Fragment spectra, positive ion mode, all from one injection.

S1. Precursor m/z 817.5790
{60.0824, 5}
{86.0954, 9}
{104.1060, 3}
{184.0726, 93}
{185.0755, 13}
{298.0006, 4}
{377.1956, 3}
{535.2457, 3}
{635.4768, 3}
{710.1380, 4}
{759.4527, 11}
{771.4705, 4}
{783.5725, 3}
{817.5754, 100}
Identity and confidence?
Not annotated.

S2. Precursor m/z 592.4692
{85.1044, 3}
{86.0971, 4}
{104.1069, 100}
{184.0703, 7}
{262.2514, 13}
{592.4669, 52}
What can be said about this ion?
[M+H]+ of LPC O-24:1, C32H66NO6P.
Peaks: 86.0971 C5H12N+; 104.1069 C5H14NO+; 262.2514 C18H32N+; 592.4669 C32H67NO6P+ (precursor)

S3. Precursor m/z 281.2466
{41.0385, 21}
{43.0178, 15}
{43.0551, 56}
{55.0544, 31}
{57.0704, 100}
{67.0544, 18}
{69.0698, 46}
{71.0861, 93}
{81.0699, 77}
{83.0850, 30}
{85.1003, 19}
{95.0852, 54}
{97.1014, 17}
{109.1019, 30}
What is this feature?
The ion is C18H33O2+.
Peaks: 41.0385 C3H5+; 43.0178 C2H3O+; 43.0551 C3H7+; 55.0544 C4H7+; 57.0704 C4H9+; 67.0544 C5H7+; 69.0698 C5H9+; 71.0861 C5H11+; 81.0699 C6H9+; 83.0850 C6H11+; 85.1003 C6H13+; 95.0852 C7H11+; 97.1014 C7H13+
Structure candidates for C18H34O3 [M+H-H2O]+, most likely first: 10-Oxooctadecanoic acid, CCCCCCCCC(=O)CCCCCCCCC(=O)O, p=30%; FA 18:1+1O, CCCCCCCCC1OC1CCCCCCCC(=O)O, p=3%; not listed, p=67%

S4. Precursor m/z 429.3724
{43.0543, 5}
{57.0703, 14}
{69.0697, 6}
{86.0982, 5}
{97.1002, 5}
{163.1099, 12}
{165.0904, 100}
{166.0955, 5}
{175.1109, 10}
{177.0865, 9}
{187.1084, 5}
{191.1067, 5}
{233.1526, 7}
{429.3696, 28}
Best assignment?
The ion is C29H49O2+. Class: Prenol lipids.
Peaks: 43.0543 C3H7+; 57.0703 C4H9+; 69.0697 C5H9+; 97.1002 C7H13+; 165.0904 C10H13O2+; 175.1109 C12H15O+; 191.1067 C12H15O2+; 233.1526 C15H21O2+; 429.3696 C29H49O2+ (precursor)

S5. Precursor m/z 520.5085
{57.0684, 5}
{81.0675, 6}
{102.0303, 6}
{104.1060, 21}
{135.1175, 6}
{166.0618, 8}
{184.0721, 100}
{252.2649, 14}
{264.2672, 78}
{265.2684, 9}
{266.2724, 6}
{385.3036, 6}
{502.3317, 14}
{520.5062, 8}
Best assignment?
Fragments are those of a ceramide. Mass fits Cer 18:1;O2/16:0, C34H67NO3, as [M+H-H2O]+.
Peaks: 135.1175 C10H15+; 264.2672 C18H34N+; 520.5062 C34H66NO2+ (precursor)

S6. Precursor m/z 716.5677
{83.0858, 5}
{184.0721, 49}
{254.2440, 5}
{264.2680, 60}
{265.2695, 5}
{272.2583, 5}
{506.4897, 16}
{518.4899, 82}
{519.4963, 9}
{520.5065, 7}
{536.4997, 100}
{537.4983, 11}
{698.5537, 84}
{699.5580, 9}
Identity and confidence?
No annotation.

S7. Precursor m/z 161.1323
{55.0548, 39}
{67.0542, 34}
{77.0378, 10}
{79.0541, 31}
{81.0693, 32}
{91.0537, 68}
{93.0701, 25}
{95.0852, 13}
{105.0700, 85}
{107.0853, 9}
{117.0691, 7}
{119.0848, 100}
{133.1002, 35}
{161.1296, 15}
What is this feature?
The ion is C12H17+.
Peaks: 55.0548 C4H7+; 67.0542 C5H7+ (loss of C7H10); 77.0378 C6H5+ (loss of C6H12); 79.0541 C6H7+ (loss of C6H10); 81.0693 C6H9+ (loss of C6H8); 91.0537 C7H7+ (loss of C5H10); 93.0701 C7H9+ (loss of C5H8); 95.0852 C7H11+ (loss of C5H6); 105.0700 C8H9+ (loss of C4H8); 107.0853 C8H11+ (loss of C4H6); 117.0691 C9H9+ (loss of C3H8); 119.0848 C9H11+ (loss of C3H6); 133.1002 C10H13+ (loss of C2H4)

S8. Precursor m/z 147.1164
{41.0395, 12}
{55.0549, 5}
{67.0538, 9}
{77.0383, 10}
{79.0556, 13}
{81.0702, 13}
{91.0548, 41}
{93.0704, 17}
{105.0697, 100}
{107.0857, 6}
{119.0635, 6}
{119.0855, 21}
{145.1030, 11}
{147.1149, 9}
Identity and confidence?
The ion is C11H15+.
Peaks: 55.0549 C4H7+ (loss of C7H8); 67.0538 C5H7+ (loss of C6H8); 77.0383 C6H5+ (loss of C5H10); 81.0702 C6H9+ (loss of C5H6); 91.0548 C7H7+ (loss of C4H8); 93.0704 C7H9+ (loss of C4H6); 105.0697 C8H9+ (loss of C3H6); 107.0857 C8H11+ (loss of C3H4); 119.0855 C9H11+ (loss of C2H4); 147.1149 C11H15+ (precursor)

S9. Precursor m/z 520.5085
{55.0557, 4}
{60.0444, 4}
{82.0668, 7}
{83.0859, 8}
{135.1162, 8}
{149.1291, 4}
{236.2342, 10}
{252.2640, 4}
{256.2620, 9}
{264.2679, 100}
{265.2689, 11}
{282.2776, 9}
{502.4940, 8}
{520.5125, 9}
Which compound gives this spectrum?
Fragments are those of a ceramide. Mass fits Cer 18:1;O2/16:0, C34H67NO3, as [M+H-H2O]+.
Peaks: 60.0444 C2H6NO+; 83.0859 C6H11+; 135.1162 C10H15+; 256.2620 C16H34NO+; 264.2679 C18H34N+; 282.2776 C18H36NO+; 520.5125 C34H66NO2+ (precursor)

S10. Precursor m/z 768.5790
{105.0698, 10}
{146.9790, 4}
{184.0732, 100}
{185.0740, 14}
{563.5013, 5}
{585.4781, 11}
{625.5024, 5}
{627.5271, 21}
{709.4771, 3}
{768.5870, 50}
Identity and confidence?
Unassigned.

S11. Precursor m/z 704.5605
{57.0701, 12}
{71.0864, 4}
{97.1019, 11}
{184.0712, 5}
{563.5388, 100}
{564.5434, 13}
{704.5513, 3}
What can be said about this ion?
The ion is C39H79NO7P+. Class: Glycerophospholipids.
Peaks: 57.0701 C4H9+; 97.1019 C7H13+; 563.5388 C37H71O3+; 704.5513 C39H79NO7P+ (precursor)

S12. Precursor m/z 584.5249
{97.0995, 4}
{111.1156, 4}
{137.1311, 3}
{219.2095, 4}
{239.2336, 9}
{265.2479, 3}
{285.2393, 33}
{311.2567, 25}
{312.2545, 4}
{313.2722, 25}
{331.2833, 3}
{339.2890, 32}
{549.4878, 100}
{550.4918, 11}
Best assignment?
DG 32:1, C35H66O5, [M+NH4]+; diacylglycerol by its class-specific fragments.
Peaks: 111.1156 C8H15+; 219.2095 C16H27+; 311.2567 C19H35O3+; 313.2722 C19H37O3+; 339.2890 C21H39O3+; 549.4878 C35H65O4+ (loss of H2O + NH3)

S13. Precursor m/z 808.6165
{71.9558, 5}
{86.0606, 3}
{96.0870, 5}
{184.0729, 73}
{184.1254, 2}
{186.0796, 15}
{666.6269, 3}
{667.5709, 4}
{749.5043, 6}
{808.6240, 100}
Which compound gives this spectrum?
The ion is best explained as C47H87NO7P+.
Peaks: 86.0606 C4H8NO+; 184.0729 C5H15NO4P+; 808.6240 C47H87NO7P+ (precursor)

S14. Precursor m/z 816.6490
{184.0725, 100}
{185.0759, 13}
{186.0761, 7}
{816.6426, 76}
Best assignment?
Fragments are those of a phosphatidylcholine. Mass fits PC 38:1, C46H90NO8P, as [M+H]+. Sum composition; the individual chains are not resolved.
Peaks: 184.0725 C5H15NO4P+; 816.6426 C46H91NO8P+ (precursor)

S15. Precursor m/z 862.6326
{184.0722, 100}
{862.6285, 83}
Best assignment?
phosphatidylcholine; PC 42:6; C50H88NO8P; [M+H]+.
Peaks: 184.0722 C5H15NO4P+; 862.6285 C50H89NO8P+ (precursor)

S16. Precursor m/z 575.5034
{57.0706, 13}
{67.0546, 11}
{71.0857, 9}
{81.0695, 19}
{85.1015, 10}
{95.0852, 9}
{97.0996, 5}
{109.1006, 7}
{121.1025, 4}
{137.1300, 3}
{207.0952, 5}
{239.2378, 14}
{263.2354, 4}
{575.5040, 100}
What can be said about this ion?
C37H67O4+; most likely C37H68O5 as [M+H-H2O]+. No structure assigned.
Peaks: 57.0706 C4H9+; 67.0546 C5H7+; 71.0857 C5H11+; 81.0695 C6H9+; 85.1015 C6H13+; 95.0852 C7H11+; 109.1006 C8H13+; 263.2354 C18H31O+; 575.5040 C37H67O4+ (precursor)

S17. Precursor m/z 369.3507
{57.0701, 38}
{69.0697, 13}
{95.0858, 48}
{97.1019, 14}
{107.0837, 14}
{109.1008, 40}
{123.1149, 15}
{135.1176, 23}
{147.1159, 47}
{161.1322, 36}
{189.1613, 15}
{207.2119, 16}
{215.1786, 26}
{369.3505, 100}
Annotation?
The ion is C27H45+. Class: Steroids and steroid derivatives.
Peaks: 57.0701 C4H9+; 69.0697 C5H9+; 95.0858 C7H11+; 97.1019 C7H13+; 109.1008 C8H13+; 147.1159 C11H15+; 161.1322 C12H17+; 215.1786 C16H23+; 369.3505 C27H45+ (precursor)

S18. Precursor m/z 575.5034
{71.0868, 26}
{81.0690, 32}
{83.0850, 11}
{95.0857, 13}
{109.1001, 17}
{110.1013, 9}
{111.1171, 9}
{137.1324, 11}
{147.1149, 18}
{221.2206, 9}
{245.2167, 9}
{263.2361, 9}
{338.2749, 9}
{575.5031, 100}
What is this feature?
The ion is C37H67O4+. Class: Glycerolipids.
Peaks: 81.0690 C6H9+; 83.0850 C6H11+; 95.0857 C7H11+; 109.1001 C8H13+; 111.1171 C8H15+; 137.1324 C10H17+; 263.2361 C18H31O+; 575.5031 C37H67O4+ (precursor)

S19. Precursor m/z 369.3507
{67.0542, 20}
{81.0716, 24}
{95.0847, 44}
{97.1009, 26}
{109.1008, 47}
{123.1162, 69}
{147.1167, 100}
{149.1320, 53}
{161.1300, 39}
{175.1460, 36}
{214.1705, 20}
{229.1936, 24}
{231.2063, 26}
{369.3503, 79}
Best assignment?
The ion is C27H45+.
Peaks: 67.0542 C5H7+; 95.0847 C7H11+; 97.1009 C7H13+; 109.1008 C8H13+; 123.1162 C9H15+; 147.1167 C11H15+; 149.1320 C11H17+; 214.1705 C16H22+•; 229.1936 C17H25+; 369.3503 C27H45+ (precursor)

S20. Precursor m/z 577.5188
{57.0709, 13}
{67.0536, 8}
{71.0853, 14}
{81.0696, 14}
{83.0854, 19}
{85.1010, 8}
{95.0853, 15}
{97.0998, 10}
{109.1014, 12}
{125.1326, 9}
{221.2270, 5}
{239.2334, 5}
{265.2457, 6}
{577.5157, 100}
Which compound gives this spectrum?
The ion is C37H69O4+. Class: Glycerolipids.
Peaks: 67.0536 C5H7+; 71.0853 C5H11+; 81.0696 C6H9+; 83.0854 C6H11+; 85.1010 C6H13+; 95.0853 C7H11+; 109.1014 C8H13+; 125.1326 C9H17+; 577.5157 C37H69O4+ (precursor)

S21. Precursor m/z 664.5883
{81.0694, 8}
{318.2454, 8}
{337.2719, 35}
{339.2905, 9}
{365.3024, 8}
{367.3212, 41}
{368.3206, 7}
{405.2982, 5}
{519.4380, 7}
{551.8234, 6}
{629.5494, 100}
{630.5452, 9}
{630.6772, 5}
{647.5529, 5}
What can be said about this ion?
Lipid: DG 18:2_20:1 (C41H74O5, [M+NH4]+).
Peaks: 81.0694 C6H9+; 337.2719 C21H37O3+; 367.3212 C23H43O3+; 519.4380 C33H59O4+; 629.5494 C41H73O4+ (loss of H2O + NH3); 630.5452 C40H72NO4+ (loss of CH6O)

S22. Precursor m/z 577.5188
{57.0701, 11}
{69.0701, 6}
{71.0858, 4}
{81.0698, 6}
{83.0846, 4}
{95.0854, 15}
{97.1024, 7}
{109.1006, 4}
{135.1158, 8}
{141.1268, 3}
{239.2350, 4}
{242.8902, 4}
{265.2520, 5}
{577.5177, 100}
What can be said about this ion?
The ion is C37H69O4+.
Peaks: 57.0701 C4H9+; 69.0701 C5H9+; 71.0858 C5H11+; 81.0698 C6H9+; 83.0846 C6H11+; 95.0854 C7H11+; 109.1006 C8H13+; 135.1158 C10H15+; 141.1268 C9H17O+; 265.2520 C18H33O+; 577.5177 C37H69O4+ (precursor)

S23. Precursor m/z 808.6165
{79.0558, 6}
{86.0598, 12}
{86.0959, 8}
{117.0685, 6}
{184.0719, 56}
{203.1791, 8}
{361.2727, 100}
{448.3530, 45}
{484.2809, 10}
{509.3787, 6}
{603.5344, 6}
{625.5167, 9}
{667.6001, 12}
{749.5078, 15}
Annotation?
The ion is C47H87NO7P+. Class: Glycerophospholipids.
Peaks: 86.0598 C4H8NO+; 86.0959 C5H12N+; 184.0719 C9H12O4+•; 203.1791 C15H23+; 361.2727 C23H37O3+; 448.3530 C24H51NO4P+; 484.2809 C25H43NO6P+; 603.5344 C39H71O4+; 667.6001 C45H79O3+

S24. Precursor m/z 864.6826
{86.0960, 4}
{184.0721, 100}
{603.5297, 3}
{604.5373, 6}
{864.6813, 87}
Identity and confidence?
Formula only (level 4): ion C51H95NO7P+; adduct uncertain.
Peaks: 184.0721 C5H15NO4P+; 864.6813 C51H95NO7P+ (precursor)

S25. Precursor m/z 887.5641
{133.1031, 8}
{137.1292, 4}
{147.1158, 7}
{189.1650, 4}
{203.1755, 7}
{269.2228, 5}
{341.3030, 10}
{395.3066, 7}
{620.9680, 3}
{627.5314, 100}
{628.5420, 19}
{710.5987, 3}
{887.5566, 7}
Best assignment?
C47H84O13P+; most likely C47H83O13P as [M+H]+. No structure assigned. Class: Glycerophospholipids.
Peaks: 147.1158 C11H15+; 341.3030 C21H41O3+; 627.5314 C41H71O4+; 628.5420 C41H72O4+•; 887.5566 C47H84O13P+ (precursor)

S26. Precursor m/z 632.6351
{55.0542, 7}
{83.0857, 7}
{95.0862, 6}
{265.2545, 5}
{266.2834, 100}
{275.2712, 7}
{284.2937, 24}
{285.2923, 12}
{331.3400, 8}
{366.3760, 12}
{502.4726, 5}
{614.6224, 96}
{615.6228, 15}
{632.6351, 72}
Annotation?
The ion is C42H82NO2+.
Peaks: 55.0542 C4H7+; 83.0857 C6H11+; 95.0862 C7H11+; 266.2834 C18H36N+; 284.2937 C18H38NO+; 614.6224 C42H80NO+ (loss of H2O); 632.6351 C42H82NO2+ (precursor)
Structure candidates for C42H81NO2 [M+H]+, most likely first: N-[(E,2S,3R)-3-hydroxyoctadec-4-en-2-yl]tetracos-15-enamide, CCCCCCCCC=CCCCCCCCCCCCCCC(=O)NC(C)C(O)C=CCCCCCCCCCCCCC, p=16%; not listed, p=84%

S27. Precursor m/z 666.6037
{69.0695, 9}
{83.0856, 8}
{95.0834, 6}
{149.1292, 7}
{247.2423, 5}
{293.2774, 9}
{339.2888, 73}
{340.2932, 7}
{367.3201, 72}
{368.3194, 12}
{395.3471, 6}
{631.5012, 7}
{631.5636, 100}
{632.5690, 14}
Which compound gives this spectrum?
diacylglycerol; DG 18:1_20:1; C41H76O5; [M+NH4]+.
Peaks: 69.0695 C5H9+; 83.0856 C6H11+; 247.2423 C18H31+; 339.2888 C21H39O3+; 367.3201 C23H43O3+; 631.5636 C41H75O4+ (loss of H2O + NH3)

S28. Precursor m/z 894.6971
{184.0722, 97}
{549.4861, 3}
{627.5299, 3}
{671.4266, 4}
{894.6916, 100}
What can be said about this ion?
Fragments are those of a phosphatidylcholine. Mass fits PC 44:4, C52H96NO8P, as [M+H]+.
Peaks: 184.0722 C5H15NO4P+; 894.6916 C52H97NO8P+ (precursor)

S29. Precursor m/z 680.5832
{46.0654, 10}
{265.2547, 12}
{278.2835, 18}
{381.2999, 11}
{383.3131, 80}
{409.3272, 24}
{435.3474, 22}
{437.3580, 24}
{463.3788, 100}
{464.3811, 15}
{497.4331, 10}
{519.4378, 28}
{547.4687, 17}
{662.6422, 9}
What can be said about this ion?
triacylglycerol; TG 38:2; C41H74O6; [M+NH4]+.
Peaks: 46.0654 C2H8N+; 278.2835 C19H36N+; 381.2999 C23H41O4+; 383.3131 C23H43O4+; 435.3474 C27H47O4+; 463.3788 C29H51O4+; 519.4378 C33H59O4+; 547.4687 C35H63O4+

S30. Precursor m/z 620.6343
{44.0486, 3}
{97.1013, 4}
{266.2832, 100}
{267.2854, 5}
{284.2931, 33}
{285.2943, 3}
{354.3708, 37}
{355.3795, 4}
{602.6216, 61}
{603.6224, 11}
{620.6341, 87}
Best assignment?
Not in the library, but it fragments like Cer 40:1;O2 offset by -1.9793 = +CH2 -O. Likely C41H81NO2, observed as [M+H]+. The formula is firmer than the structure. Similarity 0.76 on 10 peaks.
Peaks: 97.1013 C7H13+; 266.2832 C18H36N+; 284.2931 C18H38NO+; 354.3708 C23H48NO+; 602.6216 C41H80NO+ (loss of H2O); 620.6341 C41H82NO2+ (precursor)

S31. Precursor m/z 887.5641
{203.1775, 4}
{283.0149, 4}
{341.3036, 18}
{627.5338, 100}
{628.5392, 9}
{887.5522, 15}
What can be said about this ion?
C47H84O13P+; most likely C47H83O13P as [M+H]+. No structure assigned. Class: Glycerophospholipids.
Peaks: 341.3036 C21H41O3+; 627.5338 C41H71O4+; 887.5522 C47H84O13P+ (precursor)

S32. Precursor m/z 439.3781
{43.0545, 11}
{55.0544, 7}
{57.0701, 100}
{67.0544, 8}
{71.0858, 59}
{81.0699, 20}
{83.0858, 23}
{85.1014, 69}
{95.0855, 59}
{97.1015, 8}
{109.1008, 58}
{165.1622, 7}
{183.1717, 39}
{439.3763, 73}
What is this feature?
C27H51O4+; most likely C27H52O5 as [M+H-H2O]+. No structure assigned. Class: Glycerolipids.
Peaks: 43.0545 C3H7+; 55.0544 C4H7+; 57.0701 C4H9+; 67.0544 C5H7+; 71.0858 C5H11+; 81.0699 C6H9+; 83.0858 C6H11+; 85.1014 C6H13+; 95.0855 C7H11+; 97.1015 C7H13+; 109.1008 C8H13+; 439.3763 C27H51O4+ (precursor)

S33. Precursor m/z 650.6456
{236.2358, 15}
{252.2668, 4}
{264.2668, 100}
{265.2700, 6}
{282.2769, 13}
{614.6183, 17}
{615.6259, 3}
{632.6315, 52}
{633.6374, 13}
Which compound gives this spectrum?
Level 3: Cer 18:1;O2/24:0 | C42H83NO3 | [M+H]+.
Peaks: 236.2358 C16H30N+; 632.6315 C42H82NO2+ (loss of H2O)

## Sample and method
Organism or sample type: Homo sapiens
Acquired on: 6545 Q-TOF LC/MS
Data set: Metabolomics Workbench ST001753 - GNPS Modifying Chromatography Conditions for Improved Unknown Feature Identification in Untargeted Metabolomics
